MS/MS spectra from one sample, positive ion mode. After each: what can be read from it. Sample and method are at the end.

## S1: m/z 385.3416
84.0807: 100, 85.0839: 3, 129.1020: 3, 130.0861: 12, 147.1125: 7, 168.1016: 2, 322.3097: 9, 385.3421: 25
C22H45N2O3+; most likely C22H44N2O3 as [M+H]+. No structure assigned. Class: Carboxylic acids and derivatives. Confidence 0.98. Retention time: 381 s.
Ranked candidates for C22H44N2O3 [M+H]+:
0.18 2-amino-6-(hexadecanoylamino)hexanoic acid, CCCCCCCCCCCCCCCC(=O)NCCCCC(N)C(=O)O
0.12 Lys-C16:0, CCCCCCCCCCCCCCCC(=O)NC(CCCCN)C(=O)O
0.70 other
Peaks:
385.3421: C22H45N2O3+ (precursor)
322.3097: C21H40NO+ (CH5NO2 lost)
147.1125: C6H15N2O2+
130.0861: C6H12NO2+
84.0807: C5H10N+

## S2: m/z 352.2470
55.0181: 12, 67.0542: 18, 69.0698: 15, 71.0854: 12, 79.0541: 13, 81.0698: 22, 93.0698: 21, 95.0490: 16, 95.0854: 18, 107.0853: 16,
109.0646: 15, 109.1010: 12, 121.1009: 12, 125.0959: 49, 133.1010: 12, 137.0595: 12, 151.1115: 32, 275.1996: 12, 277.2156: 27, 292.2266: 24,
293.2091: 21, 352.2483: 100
Ion formula C20H34NO4+; adduct and structure open. Confidence 1.00. Retention time: 382 s.
Peaks:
352.2483: C20H34NO4+ (precursor)
292.2266: C18H30NO2+ (C2H4O2 lost)
277.2156: C18H29O2+ (C2H5NO2 lost)
275.1996: C18H27O2+ (C2H7NO2 lost)
151.1115: C10H15O+
137.0595: C8H9O2+
133.1010: C10H13+
125.0959: C8H13O+
109.1010: C8H13+
109.0646: C7H9O+
107.0853: C8H11+
95.0854: C7H11+
95.0490: C6H7O+
93.0698: C7H9+
81.0698: C6H9+
79.0541: C6H7+
71.0854: C5H11+
69.0698: C5H9+
67.0542: C5H7+
55.0181: C3H3O+

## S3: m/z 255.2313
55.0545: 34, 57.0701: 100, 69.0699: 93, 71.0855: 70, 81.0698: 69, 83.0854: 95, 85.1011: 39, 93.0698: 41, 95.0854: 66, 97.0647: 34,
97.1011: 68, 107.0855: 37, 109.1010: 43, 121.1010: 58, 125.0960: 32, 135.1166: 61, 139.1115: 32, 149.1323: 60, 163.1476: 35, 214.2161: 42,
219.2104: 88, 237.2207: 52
Ion formula C16H31O2+; adduct and structure open. Class: Fatty Acyls. Confidence 1.00. Retention time: 383 s.
Peaks:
237.2207: C16H29O+ (H2O lost)
219.2104: C16H27+ (2 H2O lost)
139.1115: C9H15O+
135.1166: C10H15+
125.0960: C8H13O+
109.1010: C8H13+
107.0855: C8H11+
97.1011: C7H13+
97.0647: C6H9O+
95.0854: C7H11+
93.0698: C7H9+
85.1011: C6H13+
83.0854: C6H11+
81.0698: C6H9+
71.0855: C5H11+
69.0699: C5H9+
57.0701: C4H9+
55.0545: C4H7+

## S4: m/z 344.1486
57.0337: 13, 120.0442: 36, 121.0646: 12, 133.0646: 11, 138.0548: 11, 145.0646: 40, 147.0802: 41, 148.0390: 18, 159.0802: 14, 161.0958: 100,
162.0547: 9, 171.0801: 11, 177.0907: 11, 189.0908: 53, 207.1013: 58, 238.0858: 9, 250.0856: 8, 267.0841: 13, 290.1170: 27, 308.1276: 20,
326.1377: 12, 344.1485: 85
Ion formula C19H22NO5+; adduct and structure open. Confidence 1.00. Retention time: 384 s.
Peaks:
344.1485: C19H22NO5+ (precursor)
326.1377: C19H20NO4+ (H2O lost)
308.1276: C19H18NO3+ (2 H2O lost)
290.1170: C19H16NO2+ (3 H2O lost)
250.0856: C16H12NO2+ (C3H10O3 lost)
238.0858: C15H12NO2+
207.1013: C12H15O3+
189.0908: C12H13O2+
177.0907: C11H13O2+
171.0801: C12H11O+
162.0547: C9H8NO2+
161.0958: C11H13O+
159.0802: C11H11O+
148.0390: C8H6NO2+
147.0802: C10H11O+
145.0646: C10H9O+
138.0548: C7H8NO2+
133.0646: C9H9O+
121.0646: C8H9O+
120.0442: C7H6NO+
57.0337: C3H5O+

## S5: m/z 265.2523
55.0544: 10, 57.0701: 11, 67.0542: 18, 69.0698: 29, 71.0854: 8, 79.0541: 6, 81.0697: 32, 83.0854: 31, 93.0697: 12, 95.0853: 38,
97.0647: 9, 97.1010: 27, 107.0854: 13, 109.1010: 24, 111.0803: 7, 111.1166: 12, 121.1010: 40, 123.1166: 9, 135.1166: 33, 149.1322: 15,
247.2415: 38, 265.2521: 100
Ion formula C18H33O+; adduct and structure open. Class: Fatty Acyls. Confidence 1.00. Retention time: 384 s.
Peaks:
265.2521: C18H33O+ (precursor)
247.2415: C18H31+ (H2O lost)
149.1322: C11H17+
135.1166: C10H15+
123.1166: C9H15+
111.1166: C8H15+
111.0803: C7H11O+
109.1010: C8H13+
107.0854: C8H11+
97.1010: C7H13+
97.0647: C6H9O+
95.0853: C7H11+
93.0697: C7H9+
83.0854: C6H11+
81.0697: C6H9+
79.0541: C6H7+
71.0854: C5H11+
69.0698: C5H9+
67.0542: C5H7+
57.0701: C4H9+
55.0544: C4H7+

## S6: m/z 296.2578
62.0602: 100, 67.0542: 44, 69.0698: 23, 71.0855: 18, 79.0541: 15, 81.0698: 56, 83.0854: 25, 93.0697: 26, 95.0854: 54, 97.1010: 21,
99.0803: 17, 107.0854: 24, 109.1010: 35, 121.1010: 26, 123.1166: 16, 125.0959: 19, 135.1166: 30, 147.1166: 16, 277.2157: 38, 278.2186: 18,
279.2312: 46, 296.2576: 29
Fragments are those of a N-acylethanolamine. Mass fits NAE 16:2, C18H33NO2, as [M+H]+. Retention time: 386 s.
Peaks:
296.2576: C18H34NO2+ (precursor)
279.2312: C18H31O2+ (NH3 lost)
147.1166: C11H15+
135.1166: C10H15+
125.0959: C8H13O+
123.1166: C9H15+
109.1010: C8H13+
107.0854: C8H11+
99.0803: C6H11O+
97.1010: C7H13+
95.0854: C7H11+
93.0697: C7H9+
83.0854: C6H11+
81.0698: C6H9+
79.0541: C6H7+
71.0855: C5H11+
69.0698: C5H9+
67.0542: C5H7+
62.0602: C2H8NO+

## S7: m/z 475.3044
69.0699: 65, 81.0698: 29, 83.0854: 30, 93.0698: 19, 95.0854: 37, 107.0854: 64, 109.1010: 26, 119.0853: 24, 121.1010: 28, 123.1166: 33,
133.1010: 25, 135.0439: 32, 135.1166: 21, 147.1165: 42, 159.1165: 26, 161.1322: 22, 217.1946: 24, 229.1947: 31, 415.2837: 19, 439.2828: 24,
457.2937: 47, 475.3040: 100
Ion formula C28H43O6+; adduct and structure open. Confidence 0.99. Retention time: 388 s.
Peaks:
475.3040: C28H43O6+ (precursor)
457.2937: C28H41O5+ (H2O lost)
439.2828: C28H39O4+ (2 H2O lost)
415.2837: C26H39O4+ (C2H4O2 lost)
229.1947: C17H25+
217.1946: C16H25+
161.1322: C12H17+
159.1165: C12H15+
147.1165: C11H15+
135.1166: C10H15+
135.0439: C8H7O2+
133.1010: C10H13+
123.1166: C9H15+
119.0853: C9H11+
109.1010: C8H13+
107.0854: C8H11+
95.0854: C7H11+
93.0698: C7H9+
83.0854: C6H11+
81.0698: C6H9+
69.0699: C5H9+

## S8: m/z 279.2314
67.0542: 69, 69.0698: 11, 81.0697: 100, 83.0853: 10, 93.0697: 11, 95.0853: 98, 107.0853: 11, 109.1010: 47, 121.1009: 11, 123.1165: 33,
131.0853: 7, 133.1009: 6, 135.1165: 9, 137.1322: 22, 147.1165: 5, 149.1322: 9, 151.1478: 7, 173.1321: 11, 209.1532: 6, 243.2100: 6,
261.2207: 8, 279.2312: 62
Ion formula C18H31O2+; adduct and structure open. Class: Fatty Acyls. Confidence 1.00. Retention time: 389 s.
Peaks:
279.2312: C18H31O2+ (precursor)
261.2207: C18H29O+ (H2O lost)
243.2100: C18H27+ (2 H2O lost)
209.1532: C13H21O2+ (C5H10 lost)
151.1478: C11H19+
149.1322: C11H17+
147.1165: C11H15+
137.1322: C10H17+
135.1165: C10H15+
133.1009: C10H13+
131.0853: C10H11+
123.1165: C9H15+
109.1010: C8H13+
107.0853: C8H11+
95.0853: C7H11+
93.0697: C7H9+
83.0853: C6H11+
81.0697: C6H9+
69.0698: C5H9+
67.0542: C5H7+

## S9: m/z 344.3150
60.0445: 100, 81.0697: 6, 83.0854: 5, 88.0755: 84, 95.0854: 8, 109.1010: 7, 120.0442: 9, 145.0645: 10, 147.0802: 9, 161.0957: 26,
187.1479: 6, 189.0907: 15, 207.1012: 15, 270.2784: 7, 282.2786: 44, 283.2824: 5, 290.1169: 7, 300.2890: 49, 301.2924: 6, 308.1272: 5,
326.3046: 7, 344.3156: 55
Ion formula C20H42NO3+; adduct and structure open. Confidence 0.98. Retention time: 389 s.
Ranked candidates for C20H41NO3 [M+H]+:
0.39 4-(hydroxymethyl)-2-methyl-6-tetradecyl-1,3-oxazinan-5-ol, CCCCCCCCCCCCCCC1OC(C)NC(CO)C1O
0.61 other
Peaks:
344.3156: C20H42NO3+ (precursor)
326.3046: C20H40NO2+ (H2O lost)
300.2890: C18H38NO2+ (C2H4O lost)
282.2786: C18H36NO+ (C2H6O2 lost)
270.2784: C17H36NO+ (C3H6O2 lost)
187.1479: C14H19+
109.1010: C8H13+
95.0854: C7H11+
88.0755: C4H10NO+
83.0854: C6H11+
81.0697: C6H9+
60.0445: C2H6NO+

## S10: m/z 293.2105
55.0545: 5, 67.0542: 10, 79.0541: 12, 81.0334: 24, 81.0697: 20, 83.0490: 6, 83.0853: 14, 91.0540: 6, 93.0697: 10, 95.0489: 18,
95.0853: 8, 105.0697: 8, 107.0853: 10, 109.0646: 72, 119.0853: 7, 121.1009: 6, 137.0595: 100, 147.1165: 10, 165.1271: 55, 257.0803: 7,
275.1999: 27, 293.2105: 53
Ion formula C18H29O3+; adduct and structure open. Confidence 0.99. Retention time: 389 s.
Peaks:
293.2105: C18H29O3+ (precursor)
275.1999: C18H27O2+ (H2O lost)
165.1271: C11H17O+
147.1165: C11H15+
137.0595: C8H9O2+
119.0853: C9H11+
109.0646: C7H9O+
107.0853: C8H11+
105.0697: C8H9+
95.0853: C7H11+
95.0489: C6H7O+
93.0697: C7H9+
91.0540: C7H7+
83.0853: C6H11+
83.0490: C5H7O+
81.0697: C6H9+
81.0334: C5H5O+
79.0541: C6H7+
67.0542: C5H7+
55.0545: C4H7+

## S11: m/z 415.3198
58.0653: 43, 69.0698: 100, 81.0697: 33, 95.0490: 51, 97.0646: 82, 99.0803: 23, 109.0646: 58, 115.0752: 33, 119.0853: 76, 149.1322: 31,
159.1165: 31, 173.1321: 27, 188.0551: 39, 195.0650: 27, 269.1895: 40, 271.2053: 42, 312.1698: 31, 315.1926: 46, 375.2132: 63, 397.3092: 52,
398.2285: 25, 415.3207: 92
Ion formula C27H43O3+; adduct and structure open. Class: Steroids and steroid derivatives. Confidence 1.00. Retention time: 390 s.
Peaks:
415.3207: C27H43O3+ (precursor)
397.3092: C27H41O2+ (H2O lost)
271.2053: C19H27O+
269.1895: C19H25O+
173.1321: C13H17+
159.1165: C12H15+
149.1322: C11H17+
119.0853: C9H11+
115.0752: C6H11O2+
109.0646: C7H9O+
99.0803: C6H11O+
97.0646: C6H9O+
95.0490: C6H7O+
81.0697: C6H9+
69.0698: C5H9+

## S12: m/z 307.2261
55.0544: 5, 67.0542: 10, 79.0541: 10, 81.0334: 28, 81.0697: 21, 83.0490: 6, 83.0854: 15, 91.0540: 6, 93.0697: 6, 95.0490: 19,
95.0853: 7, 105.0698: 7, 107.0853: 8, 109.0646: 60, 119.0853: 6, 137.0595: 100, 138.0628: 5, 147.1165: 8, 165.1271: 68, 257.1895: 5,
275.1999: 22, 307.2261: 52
Ion formula C19H31O3+; adduct and structure open. Confidence 1.00. Retention time: 390 s.
Peaks:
307.2261: C19H31O3+ (precursor)
275.1999: C18H27O2+ (CH4O lost)
257.1895: C18H25O+ (CH6O2 lost)
165.1271: C11H17O+
147.1165: C11H15+
137.0595: C8H9O2+
119.0853: C9H11+
109.0646: C7H9O+
107.0853: C8H11+
105.0698: C8H9+
95.0853: C7H11+
95.0490: C6H7O+
93.0697: C7H9+
91.0540: C7H7+
83.0854: C6H11+
83.0490: C5H7O+
81.0697: C6H9+
81.0334: C5H5O+
79.0541: C6H7+
67.0542: C5H7+
55.0544: C4H7+

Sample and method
Sample origin: Alternaria
Instrument: Q Exactive
Sample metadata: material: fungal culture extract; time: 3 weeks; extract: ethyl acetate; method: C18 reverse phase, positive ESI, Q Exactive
Project: Chemical and Genetic Fungal Diversity
